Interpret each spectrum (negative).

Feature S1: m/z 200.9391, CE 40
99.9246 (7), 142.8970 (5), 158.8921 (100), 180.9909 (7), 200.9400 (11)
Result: Unknown. Elutes at 5.0 min.

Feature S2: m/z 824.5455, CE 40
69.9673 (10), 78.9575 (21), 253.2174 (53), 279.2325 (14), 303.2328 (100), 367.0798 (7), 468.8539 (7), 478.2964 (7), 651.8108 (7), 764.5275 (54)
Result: Likely formula C44H78NO8P ([M+HCOO]-, ion C45H79NO10P-). Estimated probability 0.97. Elutes at 5.0 min.
Assigned peaks: 253.2174 C16H29O2-; 279.2325 C18H31O2-; 303.2328 C20H31O2-; 367.0798 C13H20O10P-

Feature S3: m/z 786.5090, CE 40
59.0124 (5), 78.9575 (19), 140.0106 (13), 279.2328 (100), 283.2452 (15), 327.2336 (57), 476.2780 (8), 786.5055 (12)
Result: Level 3: PE 18:2_22:6 | C45H74NO8P | [M-H]-. Chain lengths come from the fragments; sn-positions and double-bond positions are open. Elutes at 5.2 min.
Assigned peaks: 140.0106 C6H4O4-•; 279.2328 C18H31O2-; 476.2780 C23H43NO7P-; 786.5055 C45H73NO8P- precursor

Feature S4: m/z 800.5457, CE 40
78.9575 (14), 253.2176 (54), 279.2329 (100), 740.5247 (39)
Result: Head-group and chain ions give phosphatidylcholine: PC 16:1_18:2, C42H78NO8P, [M+HCOO]-. Double-bond positions are not determined. Elutes at 5.2 min.
Assigned peaks: 253.2176 C16H29O2-; 279.2329 C18H31O2-; 740.5247 C41H75NO8P- loss of C2H4O2

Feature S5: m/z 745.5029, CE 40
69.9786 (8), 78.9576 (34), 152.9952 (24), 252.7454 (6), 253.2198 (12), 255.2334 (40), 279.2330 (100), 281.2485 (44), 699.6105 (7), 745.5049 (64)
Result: [M-H]- of PG 16:0_18:2, C40H75O10P (rule-based lipid annotation). Elutes at 5.3 min.
Assigned peaks: 152.9952 C3H6O5P-; 255.2334 C16H31O2-; 279.2330 C18H31O2-; 281.2485 C18H33O2-; 745.5049 C40H74O10P- precursor

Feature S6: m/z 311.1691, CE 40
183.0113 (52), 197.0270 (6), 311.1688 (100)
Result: Likely formula C17H28O3S ([M-H]-, ion C17H27O3S-). Estimated probability 0.99. Elutes at 5.4 min.
Ranked candidates for C17H28O3S [M-H]-: 4-undecan-3-ylbenzenesulfonic acid, CCCCCCCCC(CC)c1ccc(S(=O)(=O)O)cc1: 0.13; 4-undecan-6-ylbenzenesulfonic acid, CCCCCC(CCCCC)c1ccc(S(=O)(=O)O)cc1: 0.11; C11-LAS, CCCCCCC(CCCC)c1ccc(S(=O)(=O)O)cc1: 0.07; 4-undecan-2-ylbenzenesulfonic acid, CCCCCCCCCC(C)c1ccc(S(=O)(=O)O)cc1: 0.07; something else: 0.62
Assigned peaks: 183.0113 C8H7O3S- loss of C9H20; 197.0270 C9H9O3S- loss of C8H18; 311.1688 C17H27O3S- precursor

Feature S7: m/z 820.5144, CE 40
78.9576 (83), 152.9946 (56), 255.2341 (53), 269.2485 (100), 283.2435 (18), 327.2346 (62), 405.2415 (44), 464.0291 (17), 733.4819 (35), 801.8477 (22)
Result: Lipid: PS 17:0_22:6 (C45H76NO10P, [M-H]-). Chain lengths come from the fragments; sn-positions and double-bond positions are open. Elutes at 5.4 min.
Assigned peaks: 269.2485 C17H33O2-; 283.2435 C21H31-; 405.2415 C20H38O6P-; 733.4819 C42H70O8P- loss of C3H5NO2

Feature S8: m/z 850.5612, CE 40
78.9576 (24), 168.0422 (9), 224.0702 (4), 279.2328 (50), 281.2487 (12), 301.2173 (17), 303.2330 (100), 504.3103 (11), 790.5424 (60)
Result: Head-group and chain ions give phosphatidylcholine: PC 18:2_20:4, C46H80NO8P, [M+HCOO]-. Double-bond positions are not determined. Elutes at 5.4 min.
Assigned peaks: 168.0422 C4H11NO4P-; 279.2328 C18H31O2-; 281.2487 C18H33O2-; 301.2173 C20H29O2-; 303.2330 C20H31O2-; 504.3103 C25H47NO7P-

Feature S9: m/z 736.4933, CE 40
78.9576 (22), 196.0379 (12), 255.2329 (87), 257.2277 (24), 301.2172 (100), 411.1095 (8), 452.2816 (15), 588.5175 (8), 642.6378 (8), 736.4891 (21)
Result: Fragments are those of a phosphatidylethanolamine. Mass fits PE 16:0_20:5, C41H72NO8P, as [M-H]-. Double-bond positions are not determined. Elutes at 5.6 min.
Assigned peaks: 196.0379 C5H11NO5P-; 255.2329 C16H31O2-; 257.2277 C19H29-; 301.2172 C20H29O2-; 736.4891 C41H71NO8P- precursor

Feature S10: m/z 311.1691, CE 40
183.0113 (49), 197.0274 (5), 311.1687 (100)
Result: Likely formula C17H28O3S ([M-H]-, ion C17H27O3S-). Estimated probability 0.98. Elutes at 5.7 min.
Ranked candidates for C17H28O3S [M-H]-: 4-undecan-3-ylbenzenesulfonic acid, CCCCCCCCC(CC)c1ccc(S(=O)(=O)O)cc1: 0.13; 4-undecan-6-ylbenzenesulfonic acid, CCCCCC(CCCCC)c1ccc(S(=O)(=O)O)cc1: 0.11; C11-LAS, CCCCCCC(CCCC)c1ccc(S(=O)(=O)O)cc1: 0.07; 4-undecan-2-ylbenzenesulfonic acid, CCCCCCCCCC(C)c1ccc(S(=O)(=O)O)cc1: 0.07; something else: 0.62
Assigned peaks: 183.0113 C8H7O3S- loss of C9H20; 197.0274 C9H9O3S- loss of C8H18; 311.1687 C17H27O3S- precursor

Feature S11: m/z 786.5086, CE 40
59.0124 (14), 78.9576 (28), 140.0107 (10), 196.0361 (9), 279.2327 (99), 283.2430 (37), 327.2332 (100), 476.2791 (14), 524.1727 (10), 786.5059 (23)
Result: Lipid: PE 18:2_22:6 (C45H74NO8P, [M-H]-). Chain lengths come from the fragments; sn-positions and double-bond positions are open. Elutes at 5.7 min.
Assigned peaks: 140.0107 C2H7NO4P-; 279.2327 C18H31O2-; 283.2430 C21H31-; 327.2332 C22H31O2-; 786.5059 C45H73NO8P- precursor

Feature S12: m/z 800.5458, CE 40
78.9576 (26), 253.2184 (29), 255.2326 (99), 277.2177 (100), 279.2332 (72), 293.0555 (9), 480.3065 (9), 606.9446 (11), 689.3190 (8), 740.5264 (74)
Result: [M+HCOO]- of PC 16:0_18:3, C42H78NO8P (rule-based lipid annotation). Chain lengths come from the fragments; sn-positions and double-bond positions are open. Elutes at 5.7 min.
Assigned peaks: 255.2326 C16H31O2-; 277.2177 C18H29O2-; 279.2332 C18H31O2-

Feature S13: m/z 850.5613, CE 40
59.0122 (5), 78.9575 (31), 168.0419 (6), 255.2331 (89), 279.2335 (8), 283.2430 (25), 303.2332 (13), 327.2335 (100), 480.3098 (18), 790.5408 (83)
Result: Head-group and chain ions give phosphatidylcholine: PC 16:0_22:6, C46H80NO8P, [M+HCOO]-. Double-bond positions are not determined. Elutes at 5.7 min.
Assigned peaks: 255.2331 C16H31O2-; 279.2335 C18H31O2-; 283.2430 C21H31-; 303.2332 C20H31O2-; 327.2335 C22H31O2-; 480.3098 C23H47NO7P-; 790.5408 C45H77NO8P- loss of C2H4O2

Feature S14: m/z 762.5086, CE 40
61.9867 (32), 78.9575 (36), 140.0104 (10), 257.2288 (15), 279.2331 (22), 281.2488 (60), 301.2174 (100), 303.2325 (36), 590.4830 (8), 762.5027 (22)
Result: phosphatidylethanolamine; PE 38:6; C43H74NO8P; [M-H]-. Elutes at 5.8 min.
Assigned peaks: 279.2331 C18H31O2-; 281.2488 C18H33O2-; 301.2174 C20H29O2-; 303.2325 C20H31O2-; 762.5027 C43H73NO8P- precursor

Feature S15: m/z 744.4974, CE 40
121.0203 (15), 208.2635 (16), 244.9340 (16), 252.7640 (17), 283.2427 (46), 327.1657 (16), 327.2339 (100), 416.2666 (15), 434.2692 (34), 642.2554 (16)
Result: Not annotated. Elutes at 5.9 min.

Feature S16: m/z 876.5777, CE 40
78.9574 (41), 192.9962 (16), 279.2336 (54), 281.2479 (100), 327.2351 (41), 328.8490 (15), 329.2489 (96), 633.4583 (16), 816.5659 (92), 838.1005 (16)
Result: Likely formula C48H82NO8P ([M+HCOO]-, ion C49H83NO10P-). Estimated probability 0.95. Elutes at 5.9 min.
Assigned peaks: 279.2336 C18H31O2-; 281.2479 C18H33O2-; 329.2489 C22H33O2-; 816.5659 C48H81O8P-•

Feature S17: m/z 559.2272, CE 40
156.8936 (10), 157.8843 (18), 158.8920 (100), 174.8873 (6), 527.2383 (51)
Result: Unassigned. Elutes at 5.9 min.

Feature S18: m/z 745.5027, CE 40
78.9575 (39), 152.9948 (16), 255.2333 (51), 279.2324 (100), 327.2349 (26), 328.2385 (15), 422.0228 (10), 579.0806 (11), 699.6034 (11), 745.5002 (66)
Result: Level 3: PG 16:0_18:2 | C40H75O10P | [M-H]-. Double-bond positions are not determined. Elutes at 5.9 min.
Assigned peaks: 152.9948 C3H6O5P-; 255.2333 C16H31O2-; 279.2324 C18H31O2-; 745.5002 C40H74O10P- precursor

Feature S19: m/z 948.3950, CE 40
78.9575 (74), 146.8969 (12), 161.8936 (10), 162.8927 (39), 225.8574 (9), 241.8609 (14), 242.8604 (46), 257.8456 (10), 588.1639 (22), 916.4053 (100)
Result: No confident match or formula. Elutes at 5.9 min.

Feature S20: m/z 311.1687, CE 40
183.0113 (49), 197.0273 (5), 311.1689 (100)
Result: Likely formula C17H28O3S ([M-H]-, ion C17H27O3S-). Estimated probability 0.99. Elutes at 6.0 min.
Ranked candidates for C17H28O3S [M-H]-: 4-undecan-3-ylbenzenesulfonic acid, CCCCCCCCC(CC)c1ccc(S(=O)(=O)O)cc1: 0.13; 4-undecan-6-ylbenzenesulfonic acid, CCCCCC(CCCCC)c1ccc(S(=O)(=O)O)cc1: 0.11; C11-LAS, CCCCCCC(CCCC)c1ccc(S(=O)(=O)O)cc1: 0.07; 4-undecan-2-ylbenzenesulfonic acid, CCCCCCCCCC(C)c1ccc(S(=O)(=O)O)cc1: 0.07; something else: 0.62
Assigned peaks: 183.0113 C8H7O3S- loss of C9H20; 197.0273 C9H9O3S- loss of C8H18; 311.1689 C17H27O3S- precursor

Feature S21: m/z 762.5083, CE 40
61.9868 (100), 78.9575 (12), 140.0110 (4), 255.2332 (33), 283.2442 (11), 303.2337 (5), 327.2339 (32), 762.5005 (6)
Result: phosphatidylethanolamine; PE 16:0_22:6; C43H74NO8P; [M-H]-. Double-bond positions are not determined. Elutes at 6.1 min.
Assigned peaks: 140.0110 C2H7NO4P-; 255.2332 C16H31O2-; 762.5005 C43H73NO8P- precursor

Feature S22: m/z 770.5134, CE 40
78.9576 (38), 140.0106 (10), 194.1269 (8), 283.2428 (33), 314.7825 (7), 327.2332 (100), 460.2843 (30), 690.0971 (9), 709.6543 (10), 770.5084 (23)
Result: Likely formula C45H74NO7P ([M-H]-, ion C45H73NO7P-). Likely class: Glycerophospholipids. Estimated probability 0.98. Elutes at 6.1 min.
Assigned peaks: 140.0106 C6H4O4-•; 283.2428 C21H31-; 327.2332 C22H31O2-; 460.2843 C30H38NO3-; 770.5084 C45H73NO7P- precursor

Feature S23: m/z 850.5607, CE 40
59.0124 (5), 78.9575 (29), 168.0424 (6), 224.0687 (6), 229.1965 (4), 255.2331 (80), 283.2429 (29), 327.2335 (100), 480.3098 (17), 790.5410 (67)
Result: PC 16:0_22:6, C46H80NO8P, [M+HCOO]-; phosphatidylcholine by its class-specific fragments. Elutes at 6.2 min.
Assigned peaks: 168.0424 C4H11NO4P-; 224.0687 C7H15NO5P-; 229.1965 C17H25-; 255.2331 C16H31O2-; 283.2429 C21H31-; 327.2335 C22H31O2-; 480.3098 C23H47NO7P-

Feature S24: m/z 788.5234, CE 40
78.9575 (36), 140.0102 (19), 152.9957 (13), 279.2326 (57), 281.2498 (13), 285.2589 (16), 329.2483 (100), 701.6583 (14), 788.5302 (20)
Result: Head-group and chain ions give phosphatidylethanolamine: PE 18:2_22:5, C45H76NO8P, [M-H]-. Chain lengths come from the fragments; sn-positions and double-bond positions are open. Elutes at 6.3 min.
Assigned peaks: 152.9957 C3H6O5P-; 279.2326 C18H31O2-; 285.2589 C21H33-; 329.2483 C22H33O2-; 788.5302 C45H75NO8P- precursor

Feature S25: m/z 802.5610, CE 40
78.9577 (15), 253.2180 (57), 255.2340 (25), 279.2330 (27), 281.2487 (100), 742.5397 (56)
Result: Fragments are those of a phosphatidylcholine. Mass fits PC 34:2, C42H80NO8P, as [M+HCOO]-. Only the total of carbons and double bonds is known. Elutes at 6.4 min.
Assigned peaks: 279.2330 C18H31O2-; 281.2487 C18H33O2-; 742.5397 C41H77NO8P- loss of C2H4O2

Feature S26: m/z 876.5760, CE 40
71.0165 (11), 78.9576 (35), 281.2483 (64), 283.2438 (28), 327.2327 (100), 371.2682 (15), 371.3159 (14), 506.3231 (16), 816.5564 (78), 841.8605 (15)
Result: [M+HCOO]- of PC 18:1_22:6, C48H82NO8P (rule-based lipid annotation). Elutes at 6.4 min.
Assigned peaks: 281.2483 C18H33O2-; 283.2438 C21H31-; 327.2327 C22H31O2-; 371.3159 C22H43O4-; 506.3231 C29H46O7-•; 816.5564 C47H79NO8P- loss of C2H4O2

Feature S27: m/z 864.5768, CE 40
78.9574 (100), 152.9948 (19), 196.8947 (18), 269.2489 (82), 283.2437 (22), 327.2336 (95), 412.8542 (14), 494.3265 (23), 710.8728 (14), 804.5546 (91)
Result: [M+HCOO]- of PC 17:0_22:6, C47H82NO8P (rule-based lipid annotation). Double-bond positions are not determined. Elutes at 6.4 min.
Assigned peaks: 152.9948 C3H6O5P-; 269.2489 C17H33O2-; 283.2437 C21H31-; 494.3265 C31H44NO4-; 804.5546 C46H79NO8P- loss of C2H4O2

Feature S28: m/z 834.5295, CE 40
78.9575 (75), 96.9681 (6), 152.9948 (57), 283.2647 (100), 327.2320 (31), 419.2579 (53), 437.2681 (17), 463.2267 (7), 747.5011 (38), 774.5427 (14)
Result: Composition C46H77NO10P-; not identified further. Estimated probability 1.00. Elutes at 6.5 min.
Assigned peaks: 152.9948 C3H6O5P-; 283.2647 C18H35O2-; 327.2320 C22H31O2-; 419.2579 C28H35O3-

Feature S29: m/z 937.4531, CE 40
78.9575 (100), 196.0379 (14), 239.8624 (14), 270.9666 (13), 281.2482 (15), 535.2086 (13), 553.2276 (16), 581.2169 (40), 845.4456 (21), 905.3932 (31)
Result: Unknown. Elutes at 6.5 min.

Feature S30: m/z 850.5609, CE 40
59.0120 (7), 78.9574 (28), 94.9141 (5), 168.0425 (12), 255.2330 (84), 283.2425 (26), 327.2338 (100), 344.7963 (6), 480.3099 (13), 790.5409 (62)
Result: [M+HCOO]- of PC 16:0_22:6, C46H80NO8P (rule-based lipid annotation). Double-bond positions are not determined. Elutes at 6.5 min.
Assigned peaks: 168.0425 C4H11NO4P-; 255.2330 C16H31O2-; 283.2425 C21H31-; 480.3099 C23H47NO7P-

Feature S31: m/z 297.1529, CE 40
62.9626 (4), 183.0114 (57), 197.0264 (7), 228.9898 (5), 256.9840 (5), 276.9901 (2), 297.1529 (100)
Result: No annotation. Elutes at 6.6 min.

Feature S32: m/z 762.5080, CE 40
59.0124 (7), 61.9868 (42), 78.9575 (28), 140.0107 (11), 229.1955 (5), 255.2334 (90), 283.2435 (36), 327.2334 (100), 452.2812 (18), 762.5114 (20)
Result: [M-H]- of PE 16:0_22:6, C43H74NO8P (rule-based lipid annotation). Chain lengths come from the fragments; sn-positions and double-bond positions are open. Elutes at 6.6 min.
Assigned peaks: 140.0107 C2H7NO4P-; 229.1955 C17H25-; 255.2334 C16H31O2-; 283.2435 C21H31-; 327.2334 C22H31O2-; 452.2812 C28H38NO4-; 762.5114 C43H73NO8P- precursor

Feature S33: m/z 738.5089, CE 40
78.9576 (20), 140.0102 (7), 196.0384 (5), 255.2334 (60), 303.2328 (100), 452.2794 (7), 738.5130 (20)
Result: Lipid: PE 16:0_20:4 (C41H74NO8P, [M-H]-). Double-bond positions are not determined. Elutes at 6.7 min.
Assigned peaks: 196.0384 C5H11NO5P-; 255.2334 C16H31O2-; 303.2328 C20H31O2-; 738.5130 C41H73NO8P- precursor

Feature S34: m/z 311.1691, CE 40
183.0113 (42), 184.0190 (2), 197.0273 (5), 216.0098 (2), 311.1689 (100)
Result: Likely formula C17H28O3S ([M-H]-, ion C17H27O3S-). Estimated probability 0.99. Elutes at 6.7 min.
Ranked candidates for C17H28O3S [M-H]-: 4-undecan-3-ylbenzenesulfonic acid, CCCCCCCCC(CC)c1ccc(S(=O)(=O)O)cc1: 0.13; 4-undecan-6-ylbenzenesulfonic acid, CCCCCC(CCCCC)c1ccc(S(=O)(=O)O)cc1: 0.11; C11-LAS, CCCCCCC(CCCC)c1ccc(S(=O)(=O)O)cc1: 0.07; 4-undecan-2-ylbenzenesulfonic acid, CCCCCCCCCC(C)c1ccc(S(=O)(=O)O)cc1: 0.07; something else: 0.62
Assigned peaks: 183.0113 C8H7O3S- loss of C9H20; 197.0273 C9H9O3S- loss of C8H18; 311.1689 C17H27O3S- precursor

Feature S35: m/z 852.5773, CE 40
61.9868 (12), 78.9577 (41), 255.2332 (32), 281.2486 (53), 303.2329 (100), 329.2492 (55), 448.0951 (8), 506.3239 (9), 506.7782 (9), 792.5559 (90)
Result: Level 3: PC 38:5 | C46H82NO8P | [M+HCOO]-. Only the total of carbons and double bonds is known. Elutes at 6.7 min.
Assigned peaks: 255.2332 C16H31O2-; 281.2486 C18H33O2-; 303.2329 C20H31O2-; 329.2492 C22H33O2-; 506.3239 C25H49NO7P-; 792.5559 C45H79NO8P- loss of C2H4O2

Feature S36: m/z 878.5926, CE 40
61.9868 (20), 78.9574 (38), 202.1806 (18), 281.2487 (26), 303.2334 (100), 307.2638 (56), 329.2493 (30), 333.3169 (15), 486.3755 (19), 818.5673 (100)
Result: [M+HCOO]- of PC 40:6, C48H84NO8P (rule-based lipid annotation). Elutes at 6.8 min.
Assigned peaks: 202.1806 C11H24NO2-; 281.2487 C18H33O2-; 303.2334 C20H31O2-; 307.2638 C20H35O2-; 333.3169 C23H41O-; 818.5673 C47H81NO8P- loss of C2H4O2

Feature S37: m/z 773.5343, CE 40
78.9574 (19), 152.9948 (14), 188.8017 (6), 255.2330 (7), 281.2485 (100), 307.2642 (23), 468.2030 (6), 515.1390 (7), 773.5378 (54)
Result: PG 18:1_18:1, C42H79O10P, [M-H]-; phosphatidylglycerol (or its isomer BMP) by its class-specific fragments. Elutes at 6.8 min.
Assigned peaks: 152.9948 C3H6O5P-; 255.2330 C16H31O2-; 281.2485 C18H33O2-; 307.2642 C20H35O2-; 773.5378 C42H78O10P- precursor

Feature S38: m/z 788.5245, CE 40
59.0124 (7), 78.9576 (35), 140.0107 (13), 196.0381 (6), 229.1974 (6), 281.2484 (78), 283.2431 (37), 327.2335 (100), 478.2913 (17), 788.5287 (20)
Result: phosphatidylethanolamine; PE 18:1_22:6; C45H76NO8P; [M-H]-. Double-bond positions are not determined. Elutes at 6.8 min.
Assigned peaks: 140.0107 C2H7NO4P-; 196.0381 C5H11NO5P-; 281.2484 C18H33O2-; 283.2431 C21H31-; 327.2335 C22H31O2-; 788.5287 C45H75NO8P- precursor

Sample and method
Species: Mus musculus
Acquired on: Thermo Q Exactive Plus Orbitrap
Preparation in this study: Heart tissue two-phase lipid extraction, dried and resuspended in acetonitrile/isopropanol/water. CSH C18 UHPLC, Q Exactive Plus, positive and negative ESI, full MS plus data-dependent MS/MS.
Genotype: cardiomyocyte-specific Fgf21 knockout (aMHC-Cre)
Material: heart
Time: 8 weeks post-surgery
Treatment: transverse aortic constriction
Method: negative ion mode, reversed phase C18
Data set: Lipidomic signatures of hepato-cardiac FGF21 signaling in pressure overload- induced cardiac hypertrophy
